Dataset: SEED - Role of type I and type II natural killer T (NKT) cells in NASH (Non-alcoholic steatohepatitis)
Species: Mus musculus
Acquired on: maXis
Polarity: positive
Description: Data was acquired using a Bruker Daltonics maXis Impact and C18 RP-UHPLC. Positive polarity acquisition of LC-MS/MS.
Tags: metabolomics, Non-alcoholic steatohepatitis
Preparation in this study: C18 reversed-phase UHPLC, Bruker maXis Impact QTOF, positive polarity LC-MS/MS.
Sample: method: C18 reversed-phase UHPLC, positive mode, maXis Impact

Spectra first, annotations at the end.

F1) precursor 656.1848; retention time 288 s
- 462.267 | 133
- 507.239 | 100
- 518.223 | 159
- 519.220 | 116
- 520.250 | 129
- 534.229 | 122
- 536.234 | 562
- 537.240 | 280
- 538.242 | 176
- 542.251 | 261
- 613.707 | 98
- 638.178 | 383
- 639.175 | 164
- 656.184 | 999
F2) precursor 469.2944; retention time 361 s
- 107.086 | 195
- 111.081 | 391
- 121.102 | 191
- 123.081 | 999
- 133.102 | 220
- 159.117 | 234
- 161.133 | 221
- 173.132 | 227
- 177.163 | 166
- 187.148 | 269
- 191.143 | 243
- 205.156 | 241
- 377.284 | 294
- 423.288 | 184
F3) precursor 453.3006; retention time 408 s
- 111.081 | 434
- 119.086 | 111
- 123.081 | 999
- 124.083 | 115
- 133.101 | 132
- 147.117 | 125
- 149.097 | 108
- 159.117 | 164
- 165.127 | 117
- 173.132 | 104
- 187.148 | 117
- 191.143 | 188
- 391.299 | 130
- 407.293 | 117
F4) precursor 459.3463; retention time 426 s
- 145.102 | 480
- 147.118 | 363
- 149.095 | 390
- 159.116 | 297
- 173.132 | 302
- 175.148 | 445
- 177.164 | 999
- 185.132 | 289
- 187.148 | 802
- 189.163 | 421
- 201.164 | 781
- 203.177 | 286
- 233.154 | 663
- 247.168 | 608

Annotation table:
F1 (656.1848): Ion C28H33F2KN7O5S+; neutral C28H33F2N7O5S, RDBE 15; structure open.
Peaks: 462.267 C27H33FN5O+; 519.220 C24H32FN6O4S+; 520.250 C24H32F2N7O4+; 536.234 C26H33F2KN7O+; 538.242 C27H33FN7O2S+; 542.251 C26H33FN7O5+; 638.178 C28H31F2KN7O4S+; 656.184 C28H33F2KN7O5S+ (precursor)
F2 (469.2944): Ion formula C29H41O5+; adduct and structure open.
Peaks: 107.086 C8H11+; 111.081 C7H11O+; 121.102 C9H13+; 123.081 C8H11O+; 133.102 C10H13+; 159.117 C12H15+; 161.133 C12H17+; 173.132 C13H17+; 187.148 C14H19+; 191.143 C13H19O+; 377.284 C27H37O+; 423.288 C28H39O3+
F3 (453.3006): Ion C29H41O4+, likely [M+H]+ of C29H40O4; structure open.
Peaks: 111.081 C7H11O+; 119.086 C9H11+; 123.081 C8H11O+; 133.101 C10H13+; 147.117 C11H15+; 159.117 C12H15+; 165.127 C11H17O+; 173.132 C13H17+; 187.148 C14H19+; 191.143 C13H19O+; 391.299 C28H39O+; 407.293 C28H39O2+
F4 (459.3463): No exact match. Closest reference: ilexgeninA, CC1CCC2(C(=O)O)CCC3(C)C(=CCC4C5(C)CCC(O)C(C)(C(=O)O)C5CCC43C)C2C1(C)O ([M+H]+ 503.3367), shifted by -43.9898 (-CO2). So [M+H]+ of C29H46O4. The formula is firmer than the structure.
Peaks: 145.102 C11H13+; 173.132 C13H17+; 175.148 C13H19+; 177.164 C13H21+; 185.132 C14H17+; 187.148 C14H19+; 189.163 C14H21+; 201.164 C15H21+
